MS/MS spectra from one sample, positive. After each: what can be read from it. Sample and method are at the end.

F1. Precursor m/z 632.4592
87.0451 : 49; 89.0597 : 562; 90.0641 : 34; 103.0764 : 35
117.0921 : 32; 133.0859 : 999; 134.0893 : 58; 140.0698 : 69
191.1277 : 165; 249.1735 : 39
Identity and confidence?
Ion C30H66NO12+, likely [M+NH4]+ of C30H62O12; structure open. Class: Organooxygen compounds. Confidence 0.90. Eluted at 4.0 min.
Possible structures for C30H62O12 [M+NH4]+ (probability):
CC(CO)OCC(C)OCC(C)OCC(C)OCC(C)OCC(C)OCC(C)OCC(C)OCCOCCOCCO (in silico), p=0.10
something else, p=0.90
Peaks:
89.0597 C4H9O2+
133.0859 C6H13O3+
191.1277 C9H19O4+

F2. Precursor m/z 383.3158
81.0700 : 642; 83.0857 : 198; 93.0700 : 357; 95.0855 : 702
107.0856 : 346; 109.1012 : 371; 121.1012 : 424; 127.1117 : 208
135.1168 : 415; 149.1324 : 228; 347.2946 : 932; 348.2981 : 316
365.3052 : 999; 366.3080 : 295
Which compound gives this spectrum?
Ion C23H43O4+, likely [M+H]+ of C23H42O4; structure open. Confidence 0.88. Eluted at 4.5 min.
Peaks:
81.0700 C6H9+
83.0857 C6H11+
93.0700 C7H9+
95.0855 C7H11+
107.0856 C8H11+
109.1012 C8H13+
121.1012 C9H13+
127.1117 C8H15O+
135.1168 C10H15+
149.1324 C11H17+
347.2946 C23H39O2+ loss of 2 H2O
365.3052 C23H41O3+ loss of H2O

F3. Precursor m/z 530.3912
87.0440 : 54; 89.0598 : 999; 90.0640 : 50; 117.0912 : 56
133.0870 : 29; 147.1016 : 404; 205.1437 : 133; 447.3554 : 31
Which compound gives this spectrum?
Ion C25H56NO10+, likely [M+NH4]+ of C25H52O10; structure open. Confidence 0.94. Eluted at 3.6 min.
Possible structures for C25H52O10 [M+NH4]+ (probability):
CC(CO)OCC(C)OCC(C)OCC(C)OCC(C)OCC(C)OCC(C)OCCOCCO (in silico), p=0.08
COCC(O)COC(C)COC(C)COC(C)COC(C)COC(C)COC(C)COC(C)CO, p=0.03
something else, p=0.89
Peaks:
87.0440 C4H7O2+
89.0598 C4H9O2+
117.0912 C6H13O2+
147.1016 C7H15O3+
205.1437 C10H21O4+

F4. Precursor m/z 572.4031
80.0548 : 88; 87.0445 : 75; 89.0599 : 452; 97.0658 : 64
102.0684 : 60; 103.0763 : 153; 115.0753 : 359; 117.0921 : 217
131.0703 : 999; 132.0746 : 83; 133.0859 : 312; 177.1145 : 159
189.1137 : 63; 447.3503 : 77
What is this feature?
Ion C27H58NO11+, likely [M+NH4]+ of C27H54O11; structure open. Class: Organooxygen compounds. Confidence 0.92. Eluted at 4.3 min.
Peaks:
87.0445 C4H7O2+
89.0599 C4H9O2+
103.0763 C5H11O2+
115.0753 C6H11O2+
131.0703 C6H11O3+
133.0859 C6H13O3+
177.1145 C11H15NO+•

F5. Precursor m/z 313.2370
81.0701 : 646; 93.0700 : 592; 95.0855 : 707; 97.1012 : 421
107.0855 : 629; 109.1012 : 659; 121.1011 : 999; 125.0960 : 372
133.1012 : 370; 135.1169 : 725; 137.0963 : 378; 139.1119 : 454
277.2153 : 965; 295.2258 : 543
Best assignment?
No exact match. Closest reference: FA 18:2;O3 ([M+H-H2O]+ 311.2217), shifted by +2.0157 (+H2). (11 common, 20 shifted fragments) Ion formula C18H33O4+. Treat the relationship as a lead only. Eluted at 4.4 min.
Peaks:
81.0701 C6H9+
93.0700 C7H9+
95.0855 C7H11+
97.1012 C7H13+
107.0855 C8H11+
109.1012 C8H13+
121.1011 C9H13+ loss of C9H20O4
125.0960 C8H13O+ loss of C10H20O3
133.1012 C10H13+ loss of C8H20O4
135.1169 C10H15+ loss of C8H18O4
137.0963 C9H13O+ loss of C9H20O3
139.1119 C9H15O+ loss of C9H18O3
277.2153 C18H29O2+ loss of 2 H2O
295.2258 C18H31O3+ loss of H2O

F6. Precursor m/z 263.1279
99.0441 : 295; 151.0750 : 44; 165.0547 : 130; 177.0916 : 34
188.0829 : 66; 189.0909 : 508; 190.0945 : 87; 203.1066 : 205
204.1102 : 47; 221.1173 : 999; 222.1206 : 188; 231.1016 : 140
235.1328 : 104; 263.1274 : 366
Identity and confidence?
Composition C15H19O4+; not identified further. Confidence 1.00. Eluted at 4.3 min.
Peaks:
99.0441 C5H7O2+ loss of C10H12O2
151.0750 C9H11O2+ loss of C6H8O2
165.0547 C9H9O3+ loss of C6H10O
189.0909 C12H13O2+ loss of C3H6O2
203.1066 C13H15O2+ loss of C2H4O2
221.1173 C13H17O3+ loss of C2H2O
231.1016 C14H15O3+ loss of CH4O
235.1328 C14H19O3+ loss of CO
263.1274 precursor

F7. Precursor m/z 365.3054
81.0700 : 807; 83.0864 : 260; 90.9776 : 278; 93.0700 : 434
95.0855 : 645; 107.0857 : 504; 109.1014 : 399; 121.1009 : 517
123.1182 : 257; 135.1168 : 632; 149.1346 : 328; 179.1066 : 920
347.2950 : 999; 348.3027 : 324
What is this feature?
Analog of FA 20:2; mass difference +56.0262, +C3H4O. 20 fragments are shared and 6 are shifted. Likely C23H40O3, observed as [M+H]+. The link is tentative. Co-elutes with F2, which gives this ion as a fragment: possibly formed in the source. Eluted at 4.5 min.
Peaks:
81.0700 C6H9+
83.0864 C6H11+
93.0700 C7H9+
95.0855 C7H11+
107.0857 C8H11+
109.1014 C8H13+
121.1009 C9H13+
135.1168 C10H15+
179.1066 C11H15O2+ loss of C12H26O
347.2950 C23H39O2+ loss of H2O

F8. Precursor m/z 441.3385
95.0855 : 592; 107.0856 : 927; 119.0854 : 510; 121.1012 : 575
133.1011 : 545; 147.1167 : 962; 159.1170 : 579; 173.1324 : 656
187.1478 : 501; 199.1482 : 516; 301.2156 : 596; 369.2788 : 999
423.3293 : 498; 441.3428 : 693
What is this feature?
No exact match. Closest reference: 9-acetyl-17-hydroxy-10,14-dimethyl-20-oxahexacyclo[11.9.0.0<2,10>.0<4,9>.0<14, 19>.0<19,21>]docosane, CC(=O)C12CCCCC1CC1C3CC4OC45CC(O)CCC5(C)C3CCC12C ([M+H]+ 387.2894), shifted by +54.0470 (+C4H6). 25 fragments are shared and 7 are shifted. Formula C29H44O3, [M+H]+. Treat the relationship as a lead only. Eluted at 4.6 min.
Peaks:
95.0855 C7H11+
107.0856 C8H11+
119.0854 C9H11+
121.1012 C9H13+
133.1011 C10H13+
147.1167 C11H15+
159.1170 C12H15+
173.1324 C13H17+
187.1478 C14H19+
199.1482 C15H19+
369.2788 C25H37O2+ loss of C4H8O

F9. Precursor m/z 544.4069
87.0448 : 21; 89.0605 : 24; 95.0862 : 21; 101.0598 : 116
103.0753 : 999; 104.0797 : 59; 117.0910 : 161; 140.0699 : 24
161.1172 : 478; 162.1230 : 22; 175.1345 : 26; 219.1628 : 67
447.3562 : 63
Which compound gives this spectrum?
Ion C26H58NO10+, likely [M+NH4]+ of C26H54O10; structure open. Confidence 0.97. Eluted at 3.9 min.
Possible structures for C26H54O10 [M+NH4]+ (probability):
CC(O)COC(C)COC(C)COC(C)COC(C)COC(C)COC(C)COC(C)COCCO (in silico), p=0.13
CC(CO)OCC(C)OCC(C)OCC(C)OCC(C)OCC(C)OCC(C)OCC(C)OCCO (in silico), p=0.08
something else, p=0.79
Peaks:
101.0598 C5H9O2+
103.0753 C5H11O2+
117.0910 C6H13O2+
161.1172 C8H17O3+

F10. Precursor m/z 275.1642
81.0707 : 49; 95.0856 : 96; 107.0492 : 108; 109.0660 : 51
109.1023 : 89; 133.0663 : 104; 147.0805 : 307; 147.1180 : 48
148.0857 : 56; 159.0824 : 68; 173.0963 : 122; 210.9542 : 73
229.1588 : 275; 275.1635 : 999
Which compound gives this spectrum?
Ion C17H23O3+, likely [M+H]+ of C17H22O3; structure open. Confidence 0.96. Eluted at 4.0 min.
Possible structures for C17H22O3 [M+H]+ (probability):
Podocarpic acid, CC1(C(=O)O)CCCC2(C)c3cc(O)ccc3CCC12, p=0.48
CC1(C(=O)O)CCCC2(C)C3C=CC(=O)C=C3CCC12 (in silico), p=0.03
something else, p=0.49
Peaks:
81.0707 C6H9+ loss of C11H14O3
95.0856 C7H11+ loss of C10H12O3
107.0492 C7H7O+ loss of C10H16O2
147.0805 C10H11O+ loss of C7H12O2
173.0963 C12H13O+ loss of C5H10O2
229.1588 C16H21O+ loss of CH2O2
275.1635 precursor

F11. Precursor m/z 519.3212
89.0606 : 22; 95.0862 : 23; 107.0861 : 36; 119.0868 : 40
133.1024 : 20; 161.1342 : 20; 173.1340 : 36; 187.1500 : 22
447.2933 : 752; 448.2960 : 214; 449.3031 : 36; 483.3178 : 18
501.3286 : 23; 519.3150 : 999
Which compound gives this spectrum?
No confident match or formula. Eluted at 3.9 min.

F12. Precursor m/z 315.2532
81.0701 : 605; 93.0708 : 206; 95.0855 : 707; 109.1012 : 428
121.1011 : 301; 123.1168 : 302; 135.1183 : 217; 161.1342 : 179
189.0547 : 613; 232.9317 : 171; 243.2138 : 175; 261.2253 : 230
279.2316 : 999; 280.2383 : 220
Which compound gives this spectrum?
Composition C18H35O4+; not identified further. Confidence 1.00. Eluted at 3.7 min.
Peaks:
81.0701 C6H9+
93.0708 C7H9+
95.0855 C7H11+
109.1012 C8H13+
121.1011 C9H13+ loss of C9H22O4
123.1168 C9H15+ loss of C9H20O4
279.2316 C18H31O2+ loss of 2 H2O

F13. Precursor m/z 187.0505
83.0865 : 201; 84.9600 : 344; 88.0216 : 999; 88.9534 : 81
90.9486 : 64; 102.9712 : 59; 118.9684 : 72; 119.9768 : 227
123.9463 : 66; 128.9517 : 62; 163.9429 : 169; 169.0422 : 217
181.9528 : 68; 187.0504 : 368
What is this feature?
Unassigned. Eluted at 3.7 min.

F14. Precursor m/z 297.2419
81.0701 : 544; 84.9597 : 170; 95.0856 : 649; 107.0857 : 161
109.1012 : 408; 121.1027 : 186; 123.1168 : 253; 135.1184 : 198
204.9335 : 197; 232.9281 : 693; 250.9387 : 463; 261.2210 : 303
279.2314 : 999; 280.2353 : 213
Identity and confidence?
Composition C18H33O3+; not identified further. Confidence 1.00. Eluted at 3.7 min.
Peaks:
81.0701 C6H9+
95.0856 C7H11+
107.0857 C8H11+ loss of C10H22O3
109.1012 C8H13+ loss of C10H20O3
123.1168 C9H15+ loss of C9H18O3
261.2210 C18H29O+ loss of 2 H2O
279.2314 C18H31O2+ loss of H2O

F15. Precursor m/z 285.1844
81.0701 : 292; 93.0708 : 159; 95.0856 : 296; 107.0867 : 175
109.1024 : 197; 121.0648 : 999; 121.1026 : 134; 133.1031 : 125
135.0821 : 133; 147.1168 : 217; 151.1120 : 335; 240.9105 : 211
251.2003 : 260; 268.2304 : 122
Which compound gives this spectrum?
Composition C19H25O2+; not identified further. Class: Steroids and steroid derivatives. Confidence 1.00. Eluted at 4.1 min.
Possible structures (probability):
Androsta-1,4-Dien-3,17-Dione, CC12C=CC(=O)C=C1CCC1C2CCC2(C)C(=O)CCC12 as [M+H]+, p=0.34
CC12C=CC(=O)C=C1CCC1C2CCC2(C)C(O)CCC12O as [M+H-H2O]+, p=0.12
CC12CCC3C(CCC4=CC(=O)C=CC43C)C1CC(=O)C2 as [M+H]+, p=0.10
CC12C=CC(=O)C=C1CCC1C3CC=CC3(CO)CCC12 as [M+H]+, p=0.09
something else, p=0.35
Peaks:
81.0701 C6H9+
93.0708 C7H9+ loss of C12H16O2
95.0856 C7H11+ loss of C12H14O2
121.0648 C8H9O+ loss of C11H16O
147.1168 C11H15+ loss of C8H10O2
151.1120 C10H15O+ loss of C9H10O

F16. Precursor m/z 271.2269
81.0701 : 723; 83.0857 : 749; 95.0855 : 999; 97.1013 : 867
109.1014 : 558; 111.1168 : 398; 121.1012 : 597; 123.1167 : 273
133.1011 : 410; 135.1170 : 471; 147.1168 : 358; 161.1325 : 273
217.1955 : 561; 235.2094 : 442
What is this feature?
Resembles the [M+H]+ spectrum of 12-Hydroxy lauric acid (O=C(O)CCCCCCCCCCCO, m/z 217.1798); the precursor differs by +C4H6. 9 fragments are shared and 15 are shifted. Formula C16H30O3, [M+H]+. Treat the relationship as a lead only. Eluted at 3.9 min.
Peaks:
81.0701 C6H9+ loss of C10H22O3
83.0857 C6H11+ loss of C10H20O3
95.0855 C7H11+ loss of C9H20O3
97.1013 C7H13+ loss of C9H18O3
109.1014 C8H13+ loss of C8H18O3
111.1168 C8H15+ loss of C8H16O3
121.1012 C9H13+ loss of C7H18O3
123.1167 C9H15+ loss of C7H16O3
133.1011 C10H13+ loss of C6H18O3
135.1170 C10H15+ loss of C6H16O3
147.1168 C11H15+ loss of C5H16O3
217.1955 C16H25+ loss of 3 H2O

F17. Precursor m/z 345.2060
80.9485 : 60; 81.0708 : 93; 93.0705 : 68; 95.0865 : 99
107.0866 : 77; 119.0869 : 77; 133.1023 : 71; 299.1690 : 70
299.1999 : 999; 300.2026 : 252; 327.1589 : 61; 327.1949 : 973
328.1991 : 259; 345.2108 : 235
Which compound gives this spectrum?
Composition C21H29O4+; not identified further. Confidence 1.00. Eluted at 4.0 min.
Possible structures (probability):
11-Nor-9-carboxy-.DELTA.9-THC, CCCCCc1cc(O)c2c(c1)OC(C)(C)C1CCC(C(=O)O)=CC21 as [M+H]+, p=0.25
CC1=C2C(O)C(=O)OC3CC4C(C)(C)C(=O)C=CC4(C)C(CC1)C23C as [M+H]+, p=0.06
CC12CCC(=O)CC1CCC1C2C2CC3(C(O)O2)C(C(=O)CO)CCC13 as [M+H-H2O]+, p=0.03
something else, p=0.66
Peaks:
81.0708 C6H9+
93.0705 C7H9+
95.0865 C7H11+
299.1999 C20H27O2+ loss of CH2O2
327.1949 C21H27O3+ loss of H2O

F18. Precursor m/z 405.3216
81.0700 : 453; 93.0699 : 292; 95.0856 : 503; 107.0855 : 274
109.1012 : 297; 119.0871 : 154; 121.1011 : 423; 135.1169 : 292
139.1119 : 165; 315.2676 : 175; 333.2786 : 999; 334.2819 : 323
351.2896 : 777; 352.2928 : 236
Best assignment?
Ion C22H45O6+, likely [M+H]+ of C22H44O6; structure open. Class: Fatty Acyls. Confidence 0.99. Eluted at 4.3 min.
Possible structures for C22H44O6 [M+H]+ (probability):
CCCCCCCC(O)C(O)CCC(O)C(O)CCCCCCCCC(=O)O (in silico), p=0.07
3,5,10,14,15-pentahydroxy-12,16-dimethylicosan-2-one, CCCCC(C)C(O)C(O)CC(C)CC(O)CCCCC(O)CC(O)C(C)=O, p=0.07
9,10,12,13-tetrahydroxydocosanoic acid, CCCCCCCCCC(O)C(O)CC(O)C(O)CCCCCCCC(=O)O, p=0.07
something else, p=0.79
Peaks:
81.0700 C6H9+
93.0699 C7H9+
95.0856 C7H11+
107.0855 C8H11+
109.1012 C8H13+
121.1011 C9H13+
135.1169 C10H15+
139.1119 C9H15O+
315.2676 C22H35O+ loss of H10O5
333.2786 C22H37O2+ loss of H8O4
351.2896 C22H39O3+ loss of 3 H2O

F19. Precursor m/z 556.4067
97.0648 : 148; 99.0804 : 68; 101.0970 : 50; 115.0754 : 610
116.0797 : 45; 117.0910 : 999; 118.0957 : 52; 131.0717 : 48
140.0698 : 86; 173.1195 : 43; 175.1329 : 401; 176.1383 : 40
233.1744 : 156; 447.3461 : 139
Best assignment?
Ion C27H58NO10+, likely [M+NH4]+ of C27H54O10; structure open. Confidence 0.95. Eluted at 4.3 min.
Peaks:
97.0648 C6H9O+
99.0804 C6H11O+
101.0970 C6H13O+
115.0754 C6H11O2+
117.0910 C6H13O2+
175.1329 C9H19O3+
233.1744 C12H25O4+

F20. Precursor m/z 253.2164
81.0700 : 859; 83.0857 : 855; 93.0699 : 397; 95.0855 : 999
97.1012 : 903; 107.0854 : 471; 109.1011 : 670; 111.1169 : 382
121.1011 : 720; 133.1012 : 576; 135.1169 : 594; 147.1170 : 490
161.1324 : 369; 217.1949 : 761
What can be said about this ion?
Composition C16H29O2+; not identified further. Class: Fatty Acyls. Confidence 1.00. Eluted at 3.9 min.
Peaks:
81.0700 C6H9+ loss of C10H20O2
83.0857 C6H11+ loss of C10H18O2
93.0699 C7H9+ loss of C9H20O2
95.0855 C7H11+ loss of C9H18O2
97.1012 C7H13+ loss of C9H16O2
107.0854 C8H11+ loss of C8H18O2
109.1011 C8H13+ loss of C8H16O2
111.1169 C8H15+ loss of C8H14O2
121.1011 C9H13+ loss of C7H16O2
133.1012 C10H13+ loss of C6H16O2
135.1169 C10H15+ loss of C6H14O2
217.1949 C16H25+ loss of 2 H2O

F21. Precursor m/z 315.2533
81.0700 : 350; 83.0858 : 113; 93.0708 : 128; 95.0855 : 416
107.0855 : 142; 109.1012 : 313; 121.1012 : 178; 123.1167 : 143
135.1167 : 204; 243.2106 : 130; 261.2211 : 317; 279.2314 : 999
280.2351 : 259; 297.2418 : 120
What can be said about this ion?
Ion C18H35O4+, likely [M+H]+ of C18H34O4; structure open. Confidence 0.80. Eluted at 4.7 min.
Possible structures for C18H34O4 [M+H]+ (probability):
18-hydroxy-(9,10)-epoxy-octadecanoate, O=C(O)CCCCCCCC1OC1CCCCCCCCO, p=0.10
something else, p=0.90
Peaks:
81.0700 C6H9+
83.0858 C6H11+
93.0708 C7H9+
95.0855 C7H11+
107.0855 C8H11+
109.1012 C8H13+
121.1012 C9H13+ loss of C9H22O4
123.1167 C9H15+ loss of C9H20O4
135.1167 C10H15+ loss of C8H20O4
243.2106 C18H27+ loss of H8O4
261.2211 C18H29O+ loss of 3 H2O
279.2314 C18H31O2+ loss of 2 H2O
297.2418 C18H33O3+ loss of H2O

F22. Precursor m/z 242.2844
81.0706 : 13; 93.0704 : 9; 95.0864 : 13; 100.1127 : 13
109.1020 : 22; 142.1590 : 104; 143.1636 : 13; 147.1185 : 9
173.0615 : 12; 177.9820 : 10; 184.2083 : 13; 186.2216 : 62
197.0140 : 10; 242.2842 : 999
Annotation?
Composition C16H36N+; not identified further. Class: Organonitrogen compounds. Confidence 1.00. Eluted at 3.9 min.
Peaks:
100.1127 C6H14N+ loss of C10H22
142.1590 C9H20N+ loss of C7H16
186.2216 C12H28N+ loss of C4H8
242.2842 precursor

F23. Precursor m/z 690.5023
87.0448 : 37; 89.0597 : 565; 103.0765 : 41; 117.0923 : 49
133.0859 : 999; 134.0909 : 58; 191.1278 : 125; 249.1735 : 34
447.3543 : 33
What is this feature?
Ion C33H72NO13+, likely [M+NH4]+ of C33H68O13; structure open. Class: Organooxygen compounds. Confidence 0.91. Eluted at 4.2 min.
Peaks:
89.0597 C4H9O2+
133.0859 C6H13O3+
191.1278 C9H19O4+

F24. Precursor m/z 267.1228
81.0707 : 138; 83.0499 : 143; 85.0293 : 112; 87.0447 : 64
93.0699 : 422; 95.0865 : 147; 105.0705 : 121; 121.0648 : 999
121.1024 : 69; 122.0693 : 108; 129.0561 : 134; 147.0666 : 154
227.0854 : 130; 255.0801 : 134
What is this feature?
Composition C14H19O5+; not identified further. Confidence 0.99. Eluted at 4.4 min.
Peaks:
81.0707 C6H9+ loss of C8H10O5
83.0499 C5H7O+ loss of C9H12O4
85.0293 C4H5O2+ loss of C10H14O3
87.0447 C4H7O2+ loss of C10H12O3
93.0699 C7H9+ loss of C7H10O5
105.0705 C8H9+ loss of C6H10O5
121.0648 C8H9O+ loss of C6H10O4

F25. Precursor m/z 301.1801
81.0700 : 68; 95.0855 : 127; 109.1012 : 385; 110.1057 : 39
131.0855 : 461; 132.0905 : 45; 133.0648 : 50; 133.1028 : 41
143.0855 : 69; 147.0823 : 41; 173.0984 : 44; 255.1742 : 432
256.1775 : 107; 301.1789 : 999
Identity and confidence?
Ion C19H25O3+, likely [M+H]+ of C19H24O3; structure open. Class: Prenol lipids. Confidence 0.96. Eluted at 4.8 min.
Possible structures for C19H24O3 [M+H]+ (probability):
Angustanoic acid G, CC(=O)c1ccc2c(c1)CCC1C(C)(C(=O)O)CCCC21C, p=0.49
something else, p=0.51
Peaks:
81.0700 C6H9+
95.0855 C7H11+
109.1012 C8H13+ loss of C11H12O3
131.0855 C10H11+ loss of C9H14O3
133.0648 C9H9O+ loss of C10H16O2
143.0855 C11H11+ loss of C8H14O3
255.1742 C18H23O+ loss of CH2O2
301.1789 precursor

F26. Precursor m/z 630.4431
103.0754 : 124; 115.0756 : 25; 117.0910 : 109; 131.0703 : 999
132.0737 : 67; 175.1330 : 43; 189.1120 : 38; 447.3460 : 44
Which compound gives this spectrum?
Ion C30H64NO12+, likely [M+NH4]+ of C30H60O12; structure open. Confidence 0.96. Eluted at 4.5 min.
Possible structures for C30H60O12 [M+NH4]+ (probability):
CC(O)COC(C)COC(C)COC(C)COC(C)COC(C)COC(C)COC(C)COC(C)COC(C)C(=O)O (in silico), p=0.09
CC(O)COC(C)COC(C)COC(C)COC(C)COC(C)COC(C)COC(C)COC(C)COCCC(=O)O, p=0.06
something else, p=0.85
Peaks:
103.0754 C5H11O2+
117.0910 C6H13O2+
131.0703 C6H11O3+
175.1330 C9H19O3+

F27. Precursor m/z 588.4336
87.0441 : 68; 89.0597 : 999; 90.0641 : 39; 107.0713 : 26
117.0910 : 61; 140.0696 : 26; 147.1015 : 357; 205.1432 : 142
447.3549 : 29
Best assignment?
Ion C28H62NO11+, likely [M+NH4]+ of C28H58O11; structure open. Class: Organooxygen compounds. Confidence 0.96. Eluted at 3.9 min.
Possible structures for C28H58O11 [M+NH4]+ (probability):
CC(CO)OCC(C)OCC(C)OCC(C)OCC(C)OCC(C)OCC(C)OCC(C)OCCOCCO (in silico), p=0.19
CC(O)COC(C)COC(C)COC(C)COC(C)COC(C)COC(C)COC(C)COCCOCCO (in silico), p=0.03
something else, p=0.78
Peaks:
87.0441 C4H7O2+
89.0597 C4H9O2+
117.0910 C6H13O2+
147.1015 C7H15O3+
205.1432 C10H21O4+

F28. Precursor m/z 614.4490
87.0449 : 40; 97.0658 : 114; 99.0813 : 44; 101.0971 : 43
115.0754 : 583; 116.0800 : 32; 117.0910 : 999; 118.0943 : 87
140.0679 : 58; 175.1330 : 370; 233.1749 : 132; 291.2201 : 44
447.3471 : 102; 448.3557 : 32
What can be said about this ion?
Ion C30H64NO11+, likely [M+NH4]+ of C30H60O11; structure open. Class: Organooxygen compounds. Confidence 0.94. Eluted at 4.6 min.
Possible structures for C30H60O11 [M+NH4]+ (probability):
CC(O)COC(C)COC(C)COC(C)COC(C)COC(C)COC(C)COC(C)COC(C)COCC1CO1 (in silico), p=0.14
CC(CO)OCC(C)OCC(C)OCC(C)OCC(C)OCC(C)OCC(C)OCC(C)OCC(C)OCC1CO1 (in silico), p=0.03
something else, p=0.83
Peaks:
87.0449 C4H7O2+
97.0658 C6H9O+
99.0813 C6H11O+
101.0971 C6H13O+
115.0754 C6H11O2+
117.0910 C6H13O2+
175.1330 C9H19O3+
233.1749 C12H25O4+

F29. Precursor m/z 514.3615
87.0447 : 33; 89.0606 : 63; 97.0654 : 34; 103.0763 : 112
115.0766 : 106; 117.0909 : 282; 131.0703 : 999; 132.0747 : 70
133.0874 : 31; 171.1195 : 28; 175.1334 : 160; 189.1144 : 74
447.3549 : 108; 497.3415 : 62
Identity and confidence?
Ion C24H52NO10+, likely [M+NH4]+ of C24H48O10; structure open. Class: Organooxygen compounds. Confidence 0.93. Eluted at 3.9 min.
Possible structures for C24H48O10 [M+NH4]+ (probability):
CC(O)COC(C)COC(C)COC(C)COC(C)COC(C)COC(C)COC(C)C(=O)O (in silico), p=0.13
CC(O)COC(C)COC(C)COC(C)COC(C)COC(C)COC(C)COCCC(=O)O, p=0.10
CC(O)COC(C)COC(C)COC(C)C(=O)OC(C)COC(C)COC(C)COC(C)CO, p=0.04
something else, p=0.73
Peaks:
89.0606 C4H9O2+
103.0763 C5H11O2+
117.0909 C6H13O2+
131.0703 C6H11O3+
175.1334 C9H19O3+

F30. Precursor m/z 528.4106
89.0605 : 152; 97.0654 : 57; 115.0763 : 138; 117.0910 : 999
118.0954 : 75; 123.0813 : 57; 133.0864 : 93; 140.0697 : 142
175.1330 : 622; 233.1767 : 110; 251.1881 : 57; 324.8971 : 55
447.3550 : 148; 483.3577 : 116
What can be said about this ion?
Ion C26H58NO9+, likely [M+NH4]+ of C26H54O9; structure open. Class: Organooxygen compounds. Confidence 0.93. Eluted at 3.8 min.
Possible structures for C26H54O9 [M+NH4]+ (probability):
CCOC(C)COC(C)COC(C)COC(C)COC(C)COC(C)COC(C)COC(C)CO, p=0.24
CCOCC(C)OCC(C)OCC(C)OCC(C)OCC(C)OCC(C)OCC(C)OCC(C)O, p=0.17
something else, p=0.59
Peaks:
89.0605 C4H9O2+
97.0654 C6H9O+
115.0763 C6H11O2+
117.0910 C6H13O2+
123.0813 C8H11O+
133.0864 C6H13O3+
175.1330 C9H19O3+
233.1767 C15H23NO+•

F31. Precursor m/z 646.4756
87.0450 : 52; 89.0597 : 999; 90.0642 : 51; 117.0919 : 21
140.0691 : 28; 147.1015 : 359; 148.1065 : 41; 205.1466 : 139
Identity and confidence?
Ion C31H68NO12+, likely [M+NH4]+ of C31H64O12; structure open. Confidence 0.97. Eluted at 4.2 min.
Possible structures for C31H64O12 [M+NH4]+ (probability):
CC(CO)OCC(C)OCC(C)OCC(C)OCC(C)OCC(C)OCC(C)OCC(C)OCC(C)OCCOCCO (in silico), p=0.13
COCC(O)COC(C)COC(C)COC(C)COC(C)COC(C)COC(C)COC(C)COC(C)COC(C)CO, p=0.06
CC(O)COC(C)COC(C)COC(C)COC(C)COC(C)COC(C)COC(C)COC(C)COCCOCCO (in silico), p=0.03
something else, p=0.78
Peaks:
87.0450 C4H7O2+
89.0597 C4H9O2+
147.1015 C7H15O3+
205.1466 C13H19NO+•

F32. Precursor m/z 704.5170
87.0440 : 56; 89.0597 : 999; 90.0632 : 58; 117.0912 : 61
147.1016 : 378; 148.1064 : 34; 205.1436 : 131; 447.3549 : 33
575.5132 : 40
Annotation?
Ion C34H74NO13+, likely [M+NH4]+ of C34H70O13; structure open. Class: Organooxygen compounds. Confidence 0.95. Eluted at 4.5 min.
Peaks:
87.0440 C4H7O2+
89.0597 C4H9O2+
117.0912 C6H13O2+
147.1016 C7H15O3+
205.1436 C10H21O4+

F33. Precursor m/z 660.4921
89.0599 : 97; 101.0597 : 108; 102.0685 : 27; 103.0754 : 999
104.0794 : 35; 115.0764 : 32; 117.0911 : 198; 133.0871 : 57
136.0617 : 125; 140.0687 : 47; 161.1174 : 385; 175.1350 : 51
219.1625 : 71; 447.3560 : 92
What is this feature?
Ion C32H70NO12+, likely [M+NH4]+ of C32H66O12; structure open. Class: Organooxygen compounds. Confidence 0.90. Eluted at 4.5 min.
Possible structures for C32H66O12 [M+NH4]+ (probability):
CC(O)COC(C)COC(C)COC(C)COC(C)COC(C)COC(C)COC(C)COC(C)COC(C)COCCO (in silico), p=0.08
CC(CO)OCC(C)OCC(C)OCC(C)OCC(C)OCC(C)OCC(C)OCC(C)OCC(C)OCC(C)OCCO (in silico), p=0.04
CCOCC(O)COC(C)COC(C)COC(C)COC(C)COC(C)COC(C)COC(C)COC(C)COC(C)CO, p=0.04
COCCOCCOC(C)COC(C)COC(C)COC(C)COC(C)COC(C)COC(C)COC(C)COCCOC (in silico), p=0.03
something else, p=0.81
Peaks:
89.0599 C4H9O2+
101.0597 C5H9O2+
103.0754 C5H11O2+
117.0911 C6H13O2+
161.1174 C8H17O3+

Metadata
Organism or sample type: Zea mays with Bacillus subtilis
Instrument: Q-Exactive
Preparation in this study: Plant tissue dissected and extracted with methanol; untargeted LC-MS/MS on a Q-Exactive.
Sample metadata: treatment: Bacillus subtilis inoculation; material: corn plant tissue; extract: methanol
Project: Corn-Bacillus Interaction V
